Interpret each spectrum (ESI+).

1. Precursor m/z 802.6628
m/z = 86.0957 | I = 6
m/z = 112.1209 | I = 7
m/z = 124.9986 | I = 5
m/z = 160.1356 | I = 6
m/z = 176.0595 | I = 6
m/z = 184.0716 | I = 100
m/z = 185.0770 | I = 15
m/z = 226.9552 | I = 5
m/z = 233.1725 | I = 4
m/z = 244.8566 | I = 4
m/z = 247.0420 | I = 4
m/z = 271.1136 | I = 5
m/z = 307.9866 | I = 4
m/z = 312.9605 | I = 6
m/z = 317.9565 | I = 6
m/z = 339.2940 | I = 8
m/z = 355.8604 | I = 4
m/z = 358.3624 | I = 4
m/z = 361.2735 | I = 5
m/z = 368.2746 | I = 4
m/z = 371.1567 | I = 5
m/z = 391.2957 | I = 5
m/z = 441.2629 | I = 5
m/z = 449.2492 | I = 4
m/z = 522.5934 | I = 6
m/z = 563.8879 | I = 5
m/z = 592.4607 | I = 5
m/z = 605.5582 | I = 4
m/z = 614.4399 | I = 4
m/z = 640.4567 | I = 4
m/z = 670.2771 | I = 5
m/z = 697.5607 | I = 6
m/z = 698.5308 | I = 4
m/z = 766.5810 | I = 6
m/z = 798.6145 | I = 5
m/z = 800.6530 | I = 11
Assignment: Lipid: PC O-38:1 (C46H92NO7P, [M+H]+). Elutes at 2.0 min.
Peak assignments: m/z 86.0957 C5H12N+; m/z 124.9986 C2H6O4P+; m/z 361.2735 C23H37O3+; m/z 391.2957 C21H44O4P+; m/z 522.5934 C36H76N+

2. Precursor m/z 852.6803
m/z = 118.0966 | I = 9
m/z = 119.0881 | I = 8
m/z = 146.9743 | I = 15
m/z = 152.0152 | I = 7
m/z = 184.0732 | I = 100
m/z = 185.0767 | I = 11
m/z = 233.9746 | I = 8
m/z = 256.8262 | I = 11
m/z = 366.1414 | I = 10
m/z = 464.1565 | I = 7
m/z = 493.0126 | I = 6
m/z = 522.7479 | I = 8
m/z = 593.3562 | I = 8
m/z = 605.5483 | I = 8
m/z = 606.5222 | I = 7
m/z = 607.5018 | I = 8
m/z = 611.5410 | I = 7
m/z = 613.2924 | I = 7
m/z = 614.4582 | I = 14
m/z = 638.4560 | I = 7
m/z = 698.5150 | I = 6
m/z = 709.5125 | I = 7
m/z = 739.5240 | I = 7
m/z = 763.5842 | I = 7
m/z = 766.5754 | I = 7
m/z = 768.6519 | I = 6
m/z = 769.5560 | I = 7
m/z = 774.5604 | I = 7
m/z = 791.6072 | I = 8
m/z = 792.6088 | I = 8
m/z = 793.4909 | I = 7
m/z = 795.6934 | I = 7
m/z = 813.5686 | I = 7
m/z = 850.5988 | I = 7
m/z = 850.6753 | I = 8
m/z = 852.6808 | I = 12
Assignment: Level 3: PC O-42:4 | C50H94NO7P | [M+H]+. Sum composition; the individual chains are not resolved. Elutes at 2.0 min.
Peak assignments: m/z 184.0732 C5H15NO4P+; m/z 605.5483 C39H73O4+; m/z 606.5222 C34H73NO5P+; m/z 607.5018 C34H72O6P+; m/z 611.5410 C41H71O3+; m/z 614.4582 C34H65NO6P+; m/z 638.4560 C36H65NO6P+; m/z 698.5150 C39H73NO7P+; m/z 709.5125 C41H74O7P+; m/z 766.5754 C44H81NO7P+ (C6H14 lost)

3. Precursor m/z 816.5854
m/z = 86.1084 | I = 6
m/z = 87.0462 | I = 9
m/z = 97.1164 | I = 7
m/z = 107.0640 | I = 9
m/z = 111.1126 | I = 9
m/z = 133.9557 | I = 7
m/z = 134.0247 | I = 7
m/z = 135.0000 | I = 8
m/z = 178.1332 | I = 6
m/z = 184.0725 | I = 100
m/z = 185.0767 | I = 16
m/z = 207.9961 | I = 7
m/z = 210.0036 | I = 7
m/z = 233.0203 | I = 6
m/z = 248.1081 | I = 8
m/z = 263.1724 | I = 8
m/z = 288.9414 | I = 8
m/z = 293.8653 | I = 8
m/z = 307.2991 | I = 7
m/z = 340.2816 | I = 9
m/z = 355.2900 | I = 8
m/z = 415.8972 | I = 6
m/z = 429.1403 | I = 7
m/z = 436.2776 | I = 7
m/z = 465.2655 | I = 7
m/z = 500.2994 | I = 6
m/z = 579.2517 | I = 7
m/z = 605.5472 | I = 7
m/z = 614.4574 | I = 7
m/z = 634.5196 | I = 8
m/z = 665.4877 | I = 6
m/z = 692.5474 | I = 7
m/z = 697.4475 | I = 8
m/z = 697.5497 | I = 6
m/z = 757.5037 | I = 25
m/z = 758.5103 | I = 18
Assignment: ether phosphatidylcholine; PC O-40:8; C48H82NO7P; [M+H]+. Elutes at 2.4 min.
Peak assignments: m/z 134.0247 C7H4NO2+; m/z 184.0725 C5H15NO4P+; m/z 233.0203 C8H10O6P+; m/z 248.1081 C17H14NO+; m/z 307.2991 C21H39O+; m/z 605.5472 C39H73O4+; m/z 614.4574 C34H65NO6P+; m/z 665.4877 C39H70O6P+; m/z 697.5497 C41H78O6P+; m/z 758.5103 C44H73NO7P+ (C4H10 lost)

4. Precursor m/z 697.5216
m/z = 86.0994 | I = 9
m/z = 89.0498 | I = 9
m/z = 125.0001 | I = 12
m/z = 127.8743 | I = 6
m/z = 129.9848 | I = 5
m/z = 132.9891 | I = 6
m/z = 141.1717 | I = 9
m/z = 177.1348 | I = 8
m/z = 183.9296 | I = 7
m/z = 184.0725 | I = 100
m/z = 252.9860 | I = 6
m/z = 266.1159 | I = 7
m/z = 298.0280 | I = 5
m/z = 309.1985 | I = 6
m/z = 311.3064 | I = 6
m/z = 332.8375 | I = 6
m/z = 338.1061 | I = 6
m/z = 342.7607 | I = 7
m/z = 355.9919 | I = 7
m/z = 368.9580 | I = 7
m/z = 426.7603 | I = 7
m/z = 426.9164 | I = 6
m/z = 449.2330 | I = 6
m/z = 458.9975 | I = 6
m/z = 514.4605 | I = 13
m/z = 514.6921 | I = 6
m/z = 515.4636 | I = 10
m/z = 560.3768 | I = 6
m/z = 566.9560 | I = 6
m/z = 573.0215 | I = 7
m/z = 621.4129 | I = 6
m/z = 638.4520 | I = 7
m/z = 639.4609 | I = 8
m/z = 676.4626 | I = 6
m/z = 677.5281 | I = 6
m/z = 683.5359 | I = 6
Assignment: No confident match or formula. Elutes at 2.7 min.

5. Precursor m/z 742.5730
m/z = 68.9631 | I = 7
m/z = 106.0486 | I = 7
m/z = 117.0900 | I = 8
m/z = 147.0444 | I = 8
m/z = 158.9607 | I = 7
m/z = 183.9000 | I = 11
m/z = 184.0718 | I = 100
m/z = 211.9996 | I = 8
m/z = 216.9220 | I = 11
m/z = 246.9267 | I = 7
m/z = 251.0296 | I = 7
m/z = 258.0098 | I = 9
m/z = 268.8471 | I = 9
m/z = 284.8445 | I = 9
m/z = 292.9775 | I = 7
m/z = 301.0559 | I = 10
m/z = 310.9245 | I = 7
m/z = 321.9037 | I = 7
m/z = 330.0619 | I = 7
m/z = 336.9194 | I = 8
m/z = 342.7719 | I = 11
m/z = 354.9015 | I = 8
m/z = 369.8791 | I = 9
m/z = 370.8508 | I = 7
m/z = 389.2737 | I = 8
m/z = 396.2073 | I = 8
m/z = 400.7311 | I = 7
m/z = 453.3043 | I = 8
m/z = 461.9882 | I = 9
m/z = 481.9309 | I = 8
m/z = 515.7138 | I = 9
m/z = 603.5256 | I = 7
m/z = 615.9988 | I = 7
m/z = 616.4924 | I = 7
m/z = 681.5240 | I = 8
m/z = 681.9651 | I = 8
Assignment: ether phosphatidylcholine; PC O-34:3; C42H80NO7P; [M+H]+. Elutes at 3.2 min.
Peak assignments: m/z 117.0900 C6H13O2+; m/z 147.0444 C9H7O2+; m/z 184.0718 C9H12O4+•; m/z 681.5240 C40H74O6P+ (C2H7NO lost)

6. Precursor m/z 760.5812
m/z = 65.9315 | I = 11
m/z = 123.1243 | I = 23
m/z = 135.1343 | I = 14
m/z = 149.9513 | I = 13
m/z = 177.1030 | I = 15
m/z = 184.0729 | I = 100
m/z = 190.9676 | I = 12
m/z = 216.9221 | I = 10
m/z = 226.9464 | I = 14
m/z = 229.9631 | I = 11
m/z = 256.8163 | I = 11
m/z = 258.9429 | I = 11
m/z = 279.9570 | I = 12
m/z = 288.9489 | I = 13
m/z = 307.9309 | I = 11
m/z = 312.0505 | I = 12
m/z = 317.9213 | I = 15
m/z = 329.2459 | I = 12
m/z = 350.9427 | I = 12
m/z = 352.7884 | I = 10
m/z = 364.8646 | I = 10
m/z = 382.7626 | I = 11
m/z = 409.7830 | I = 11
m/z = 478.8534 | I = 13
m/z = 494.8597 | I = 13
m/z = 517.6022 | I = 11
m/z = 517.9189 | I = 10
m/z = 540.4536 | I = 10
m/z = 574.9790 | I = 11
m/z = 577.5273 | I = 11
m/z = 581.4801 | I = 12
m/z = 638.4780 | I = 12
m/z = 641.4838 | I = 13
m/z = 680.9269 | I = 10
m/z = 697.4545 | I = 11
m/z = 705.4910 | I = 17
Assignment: PC 34:1, C42H82NO8P, [M+H]+; phosphatidylcholine by its class-specific fragments. Sum composition; the individual chains are not resolved. Elutes at 3.4 min.
Peak assignments: m/z 184.0729 C5H15NO4P+; m/z 329.2459 C22H33O2+; m/z 540.4536 C32H63NO3P+; m/z 638.4780 C33H69NO8P+

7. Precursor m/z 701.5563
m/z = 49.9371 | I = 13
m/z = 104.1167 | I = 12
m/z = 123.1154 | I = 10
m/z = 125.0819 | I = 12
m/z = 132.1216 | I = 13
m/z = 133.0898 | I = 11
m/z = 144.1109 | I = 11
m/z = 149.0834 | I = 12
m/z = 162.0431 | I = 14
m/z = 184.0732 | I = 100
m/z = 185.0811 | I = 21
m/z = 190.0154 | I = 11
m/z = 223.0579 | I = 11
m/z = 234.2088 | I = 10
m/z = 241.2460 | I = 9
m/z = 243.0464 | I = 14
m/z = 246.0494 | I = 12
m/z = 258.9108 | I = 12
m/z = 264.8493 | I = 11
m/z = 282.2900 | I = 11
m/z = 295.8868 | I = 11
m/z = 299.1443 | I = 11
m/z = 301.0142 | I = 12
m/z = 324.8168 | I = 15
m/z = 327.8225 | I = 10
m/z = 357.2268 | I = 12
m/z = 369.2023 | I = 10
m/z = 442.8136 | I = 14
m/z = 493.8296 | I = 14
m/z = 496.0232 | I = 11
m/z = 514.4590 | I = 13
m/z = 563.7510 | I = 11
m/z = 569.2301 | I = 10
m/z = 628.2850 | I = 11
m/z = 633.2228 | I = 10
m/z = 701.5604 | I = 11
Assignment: sphingomyelin; SM 34:2;O2; C39H77N2O6P; [M+H]+. Elutes at 3.4 min.
Peak assignments: m/z 184.0732 C5H15NO4P+; m/z 234.2088 C15H26N2+•; m/z 701.5604 C39H78N2O6P+ (precursor)

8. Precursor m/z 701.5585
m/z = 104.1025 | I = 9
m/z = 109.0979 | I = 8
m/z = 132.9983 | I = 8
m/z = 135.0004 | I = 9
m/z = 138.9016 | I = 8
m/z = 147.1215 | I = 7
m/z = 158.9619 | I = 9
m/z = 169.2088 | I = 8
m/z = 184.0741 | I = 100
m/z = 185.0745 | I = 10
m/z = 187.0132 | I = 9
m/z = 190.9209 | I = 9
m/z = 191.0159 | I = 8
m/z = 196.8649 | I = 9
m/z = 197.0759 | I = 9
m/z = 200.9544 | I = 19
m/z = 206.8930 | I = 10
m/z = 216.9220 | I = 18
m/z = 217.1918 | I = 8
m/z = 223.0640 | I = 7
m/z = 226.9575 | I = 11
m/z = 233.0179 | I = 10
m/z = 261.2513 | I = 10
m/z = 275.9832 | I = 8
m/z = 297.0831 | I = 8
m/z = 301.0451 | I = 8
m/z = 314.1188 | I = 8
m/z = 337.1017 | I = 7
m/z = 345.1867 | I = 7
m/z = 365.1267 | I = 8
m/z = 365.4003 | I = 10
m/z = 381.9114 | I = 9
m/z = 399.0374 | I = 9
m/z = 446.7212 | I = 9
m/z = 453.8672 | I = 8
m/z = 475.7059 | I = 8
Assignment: [M+H]+ of SM 34:2;O2, C39H77N2O6P (rule-based lipid annotation). Sum composition; the individual chains are not resolved. Elutes at 3.4 min.
Peak assignments: m/z 184.0741 C5H15NO4P+; m/z 217.1918 C11H25N2O2+

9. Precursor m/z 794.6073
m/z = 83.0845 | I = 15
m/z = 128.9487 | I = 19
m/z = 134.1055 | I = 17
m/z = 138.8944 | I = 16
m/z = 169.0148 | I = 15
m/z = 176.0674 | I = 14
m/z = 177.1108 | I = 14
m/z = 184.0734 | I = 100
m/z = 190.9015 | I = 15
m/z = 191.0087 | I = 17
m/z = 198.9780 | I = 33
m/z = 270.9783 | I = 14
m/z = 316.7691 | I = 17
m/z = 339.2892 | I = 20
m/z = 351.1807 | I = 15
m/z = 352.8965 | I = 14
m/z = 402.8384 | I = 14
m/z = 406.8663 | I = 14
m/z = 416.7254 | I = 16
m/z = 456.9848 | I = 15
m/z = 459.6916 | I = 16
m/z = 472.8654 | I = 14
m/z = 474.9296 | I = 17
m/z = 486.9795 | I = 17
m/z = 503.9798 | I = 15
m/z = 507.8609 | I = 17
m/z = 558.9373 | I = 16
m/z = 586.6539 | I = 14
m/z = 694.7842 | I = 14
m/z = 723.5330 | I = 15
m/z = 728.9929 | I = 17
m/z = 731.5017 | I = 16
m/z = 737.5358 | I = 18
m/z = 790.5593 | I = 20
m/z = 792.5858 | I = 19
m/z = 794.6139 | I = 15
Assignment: ether phosphatidylcholine; PC O-38:5; C46H84NO7P; [M+H]+. Elutes at 3.6 min.
Peak assignments: m/z 83.0845 C6H11+; m/z 184.0734 C5H15NO4P+; m/z 198.9780 C7H4O5P+; m/z 339.2892 C21H39O3+; m/z 723.5330 C42H76O7P+ (C4H9N lost); m/z 737.5358 C42H76NO7P+•; m/z 794.6139 C46H85NO7P+ (precursor)

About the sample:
MS platform: maXis
Sample metadata: run type: blank; method: C18 reversed-phase, positive ESI, maXis qTOF
Title: Cross Sectional CF Sputum Samples
